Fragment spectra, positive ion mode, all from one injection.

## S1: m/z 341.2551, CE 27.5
(72.0451,2%) [C3H6NO+];
(72.0816,4%) [C4H10N+];
(84.0561,3%) [C3H6N3+];
(84.0815,1%) [C5H10N+];
(96.0561,1%) [C4H6N3+];
(114.0918,17%) [C6H12NO+];
(124.0864,1%);
(126.0468,1%);
(136.0872,1%);
(137.0600,4%) [C8H9O2+];
(138.1019,1%);
(143.1178,2%) [C7H15N2O+];
(175.0750,1%);
(192.1496,3%) [C11H18N3+];
(197.1398,11%) [C9H17N4O+];
(210.1604,4%) [C11H20N3O+];
(228.1715,1%) [C11H22N3O2+];
(237.1705,1%) [C12H21N4O+];
(291.1031,1%);
(293.2346,2%) [C16H29N4O+];
(305.2328,1%);
(323.1295,1%);
(323.2446,13%) [C17H31N4O2+];
(330.8811,1%);
(341.2548,100%) [precursor]
Call: Tentative composition C17H33N4O3+.

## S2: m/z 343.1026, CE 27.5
(89.0391,1%);
(117.0338,2%);
(135.0441,7%) [C8H7O2+];
(145.0286,10%) [C9H5O2+];
(163.0390,100%) [C9H7O3+]
Call: The ion is C15H19O9+. Likely class: Cinnamic acids and derivatives.

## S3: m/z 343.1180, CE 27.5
(115.0543,5%) [C9H7+];
(137.0599,35%) [C8H9O2+];
(143.0492,3%);
(149.0602,5%) [C9H9O2+];
(160.0522,2%);
(173.0597,7%) [C11H9O2+];
(175.0757,8%) [C11H11O2+];
(186.0314,8%);
(189.0916,6%) [C12H13O2+];
(201.0549,28%) [C12H9O3+];
(205.0652,23%) [C15H9O+];
(222.0679,7%);
(233.0598,25%) [C16H9O2+];
(234.0675,5%);
(237.0912,27%) [C16H13O2+];
(247.0756,5%) [C17H11O2+];
(250.0627,23%) [C16H10O3+•];
(251.0705,6%) [C16H11O3+];
(261.0552,3%);
(264.0773,9%);
(265.0860,55%) [C17H13O3+];
(266.0951,3%);
(267.0662,5%) [C16H11O4+];
(277.0502,3%);
(278.0573,18%) [C17H10O4+•];
(279.1013,2%);
(282.0900,6%);
(283.0987,3%);
(292.0729,32%) [C18H12O4+•];
(293.0811,37%) [C18H13O4+];
(295.0597,3%);
(297.1114,15%);
(307.0966,45%) [C19H15O4+];
(310.0834,10%) [C18H14O5+•];
(325.1073,100%) [C19H17O5+];
(343.1176,46%) [precursor]
Call: The ion is C19H19O6+.

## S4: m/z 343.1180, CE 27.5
(115.0543,5%) [C9H7+];
(137.0599,35%) [C8H9O2+];
(143.0492,3%);
(149.0602,5%) [C9H9O2+];
(160.0522,2%);
(173.0597,7%) [C11H9O2+];
(175.0757,8%) [C11H11O2+];
(186.0314,8%);
(189.0916,6%) [C12H13O2+];
(201.0549,28%) [C12H9O3+];
(205.0652,23%) [C15H9O+];
(222.0679,7%);
(233.0598,25%) [C16H9O2+];
(234.0675,5%);
(237.0912,27%) [C16H13O2+];
(247.0756,5%) [C17H11O2+];
(250.0627,23%) [C16H10O3+•];
(251.0705,6%) [C16H11O3+];
(261.0552,3%);
(264.0773,9%);
(265.0860,55%) [C17H13O3+];
(266.0951,3%);
(267.0662,5%) [C16H11O4+];
(277.0502,3%);
(278.0573,18%) [C17H10O4+•];
(279.1013,2%);
(282.0900,6%);
(283.0987,3%);
(292.0729,32%) [C18H12O4+•];
(293.0811,37%) [C18H13O4+];
(295.0597,3%);
(297.1114,15%);
(307.0966,45%) [C19H15O4+];
(310.0834,10%) [C18H14O5+•];
(325.1073,100%) [C19H17O5+];
(343.1176,46%) [precursor]
Call: The ion is C19H19O6+.

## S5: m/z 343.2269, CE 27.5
(55.0552,3%) [C4H7+];
(71.0499,11%) [C4H7O+];
(79.0548,5%) [C6H7+];
(81.0706,12%) [C6H9+];
(91.0548,3%) [C7H7+];
(93.0706,21%) [C7H9+];
(95.0496,20%) [C6H7O+];
(95.0863,23%) [C7H11+];
(97.0652,5%) [C6H9O+];
(105.0703,18%) [C8H9+];
(107.0860,17%) [C8H11+];
(117.0703,11%) [C9H9+];
(119.0858,10%) [C9H11+];
(121.1016,5%) [C9H13+];
(123.0803,7%) [C8H11O+];
(130.0785,4%) [C10H10+•];
(133.1019,5%) [C10H13+];
(135.0805,14%) [C9H11O+];
(135.1174,4%) [C10H15+];
(145.1013,33%) [C11H13+];
(149.0964,3%) [C10H13O+];
(151.0755,19%) [C9H11O2+];
(157.1003,4%);
(159.1163,4%) [C12H15+];
(163.0389,3%) [C9H7O3+];
(163.1118,23%) [C11H15O+];
(165.0915,7%) [C10H13O2+];
(171.1178,3%) [C13H15+];
(189.1273,4%) [C13H17O+];
(221.1535,13%) [C14H21O2+];
(257.0817,4%);
(285.0770,4%);
(287.1340,3%);
(300.1005,7%);
(343.2267,100%) [precursor]
Call: The ion is C22H31O3+.

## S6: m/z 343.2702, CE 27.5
(69.0706,1%);
(70.0660,3%) [C4H8N+];
(72.0452,2%) [C3H6NO+];
(72.0816,4%) [C4H10N+];
(84.0815,27%) [C5H10N+];
(93.0701,1%);
(107.0858,2%);
(109.1016,1%);
(112.0760,1%);
(114.0917,29%) [C6H12NO+];
(115.0871,1%);
(127.0865,2%);
(131.1179,2%) [C6H15N2O+];
(135.1165,1%);
(143.1181,53%) [C7H15N2O+];
(156.1130,1%);
(173.1395,1%);
(185.1397,1%);
(194.1656,1%);
(197.1656,1%);
(265.2270,2%) [C16H29N2O+];
(283.2379,3%) [C16H31N2O2+];
(301.2483,4%) [C16H33N2O3+];
(307.2501,4%) [C17H31N4O+];
(325.2600,1%);
(343.2704,100%) [precursor]
Call: Ion C17H35N4O3+, likely [M+H]+ of C17H34N4O3; structure open.

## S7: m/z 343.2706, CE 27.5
(70.0659,2%);
(72.0450,1%);
(72.0817,4%) [C4H10N+];
(84.0815,27%) [C5H10N+];
(93.0705,1%);
(107.0861,2%);
(112.0761,1%);
(113.1074,1%);
(114.0917,28%) [C6H12NO+];
(115.0870,1%);
(125.1071,1%);
(127.0868,2%);
(131.1180,2%);
(135.1168,2%);
(143.1181,56%) [C7H15N2O+];
(156.1133,1%);
(157.0969,1%);
(170.0954,1%);
(173.1400,1%);
(185.1401,1%);
(194.1650,1%);
(197.1646,1%);
(249.1954,1%);
(265.2278,2%);
(283.2378,2%);
(301.2491,4%) [C16H33N2O3+];
(307.2488,3%) [C17H31N4O+];
(325.2589,1%);
(343.2704,100%) [precursor]
Call: Ion C17H35N4O3+, likely [M+H]+ of C17H34N4O3; structure open.

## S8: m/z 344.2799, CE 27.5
(55.0551,25%) [C4H7+];
(61.8853,20%);
(67.0552,34%) [C5H7+];
(69.0705,47%) [C5H9+];
(71.0500,29%) [C4H7O+];
(79.0548,32%) [C6H7+];
(81.0705,56%) [C6H9+];
(83.0865,32%) [C6H11+];
(93.0704,100%) [C7H9+];
(95.0863,52%) [C7H11+];
(107.0864,40%) [C8H11+];
(135.1170,38%) [C10H15+];
(139.1119,25%) [C9H15O+];
(277.2163,100%) [C18H29O2+];
(278.3441,24%);
(291.2326,35%) [C19H31O2+];
(309.2435,38%) [C19H33O3+]
Call: The ion is C19H38NO4+.

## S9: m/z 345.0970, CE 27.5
(72.0816,7%);
(131.0490,3%);
(137.0599,24%) [C8H9O2+];
(145.0285,14%) [C9H5O2+];
(147.0443,15%) [C9H7O2+];
(151.0391,10%) [C8H7O3+];
(167.0338,15%) [C8H7O4+];
(175.0390,16%) [C10H7O3+];
(176.0471,3%);
(177.0182,4%) [C9H5O4+];
(177.0547,27%) [C10H9O3+];
(195.0286,7%) [C9H7O5+];
(197.0601,2%);
(211.0751,5%) [C14H11O2+];
(221.0598,7%) [C15H9O2+];
(236.1031,4%);
(239.0708,13%) [C15H11O3+];
(249.0545,11%) [C16H9O3+];
(253.0857,5%) [C16H13O3+];
(266.0575,4%);
(267.0651,17%) [C16H11O4+];
(271.0974,3%);
(277.0496,4%) [C17H9O4+];
(281.0811,7%) [C17H13O4+];
(284.0683,13%) [C16H12O5+•];
(285.1122,5%);
(286.1016,3%);
(294.0525,2%);
(295.0959,3%);
(299.0914,55%) [C17H15O5+];
(307.1765,2%);
(309.0760,7%) [C18H13O5+];
(313.1061,6%);
(327.0864,100%) [C18H15O6+];
(327.1185,4%);
(345.0968,8%) [precursor]
Call: The ion is C18H17O7+.

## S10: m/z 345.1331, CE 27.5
(111.0445,19%) [C6H7O2+];
(131.0493,3%) [C9H7O+];
(139.0391,12%) [C7H7O3+];
(188.0832,5%);
(198.0667,11%);
(207.0807,6%) [C15H11O+];
(211.0757,7%) [C14H11O2+];
(211.1126,3%) [C15H15O+];
(223.0749,3%) [C15H11O2+];
(224.0831,5%);
(225.0911,3%) [C15H13O2+];
(238.0989,8%) [C16H14O2+•];
(239.0698,18%) [C15H11O3+];
(239.1062,10%) [C16H15O2+];
(240.0783,3%);
(241.0852,8%);
(243.0650,9%) [C14H11O4+];
(252.0787,5%);
(253.0860,8%) [C16H13O3+];
(256.0732,13%) [C15H12O4+•];
(267.0684,3%);
(267.1015,28%) [C17H15O3+];
(268.0731,18%) [C16H12O4+•];
(269.0800,16%);
(271.0969,7%) [C16H15O4+];
(281.0801,6%);
(284.0677,6%);
(284.1041,13%) [C17H16O4+•];
(286.0821,3%);
(295.0964,7%) [C18H15O4+];
(296.1050,7%) [C18H16O4+•];
(299.0917,66%) [C17H15O5+];
(299.1266,8%);
(313.1067,26%) [C18H17O5+];
(327.1227,48%) [C19H19O5+];
(345.1333,100%) [precursor]
Call: Ion C19H21O6+, likely [M+H]+ of C19H20O6; structure open. Likely class: 2-arylbenzofuran flavonoids.

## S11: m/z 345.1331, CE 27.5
(111.0445,15%) [C6H7O2+];
(131.0489,7%) [C9H7O+];
(139.0392,13%) [C7H7O3+];
(160.0876,3%);
(179.0856,5%) [C14H11+];
(188.0832,5%);
(191.0701,6%) [C11H11O3+];
(198.0676,10%) [C13H10O2+•];
(207.0807,5%) [C15H11O+];
(211.0756,6%) [C14H11O2+];
(223.0751,5%) [C15H11O2+];
(224.0839,5%);
(225.0907,5%) [C15H13O2+];
(238.0990,6%);
(239.0704,21%) [C15H11O3+];
(239.1064,10%) [C16H15O2+];
(241.0851,5%);
(243.0648,8%) [C14H11O4+];
(253.0860,9%) [C16H13O3+];
(253.1230,5%) [C17H17O2+];
(256.0730,11%) [C15H12O4+•];
(267.1017,21%) [C17H15O3+];
(268.0736,13%) [C16H12O4+•];
(269.0816,16%) [C16H13O4+];
(271.0969,5%) [C16H15O4+];
(281.0810,3%) [C17H13O4+];
(284.0685,5%);
(284.1043,12%) [C17H16O4+•];
(285.1130,5%) [C17H17O4+];
(295.0966,11%) [C18H15O4+];
(296.1052,9%) [C18H16O4+•];
(299.0919,57%) [C17H15O5+];
(299.1274,8%) [C18H19O4+];
(313.1071,29%) [C18H17O5+];
(327.1225,47%) [C19H19O5+];
(345.1335,100%) [precursor]
Call: Ion C19H21O6+, likely [M+H]+ of C19H20O6; structure open.

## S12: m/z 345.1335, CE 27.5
(111.0445,17%) [C6H7O2+];
(131.0494,5%) [C9H7O+];
(139.0391,14%) [C7H7O3+];
(160.0881,5%);
(161.0598,5%) [C10H9O2+];
(167.0342,5%) [C8H7O4+];
(170.0969,6%);
(188.0841,7%) [C12H12O2+•];
(198.0676,10%) [C13H10O2+•];
(207.0806,5%) [C15H11O+];
(211.0765,9%) [C14H11O2+];
(223.0755,5%) [C15H11O2+];
(224.0837,5%);
(225.0912,8%) [C15H13O2+];
(238.0987,6%) [C16H14O2+•];
(239.0700,16%) [C15H11O3+];
(239.1069,12%) [C16H15O2+];
(241.0863,7%) [C15H13O3+];
(243.0655,8%) [C14H11O4+];
(252.0785,4%);
(253.0857,13%) [C16H13O3+];
(256.0731,12%) [C15H12O4+•];
(267.0671,4%);
(267.1013,28%) [C17H15O3+];
(268.0729,16%) [C16H12O4+•];
(269.0810,16%) [C16H13O4+];
(271.0965,8%) [C16H15O4+];
(284.1044,9%) [C17H16O4+•];
(285.1123,15%) [C17H17O4+];
(295.0956,8%);
(296.1047,7%) [C18H16O4+•];
(299.0920,57%) [C17H15O5+];
(299.1278,9%) [C18H19O4+];
(313.1066,21%) [C18H17O5+];
(327.1227,56%) [C19H19O5+];
(345.1333,100%) [precursor]
Call: Ion C19H21O6+, likely [M+H]+ of C19H20O6; structure open.

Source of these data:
Organism listed for the study: Selaginella moellendorffii
Mass spectrometer: Q Exactive
Project: Reference metabolome of Selaginella moellendorffii, several tissues, redundant spectra removed
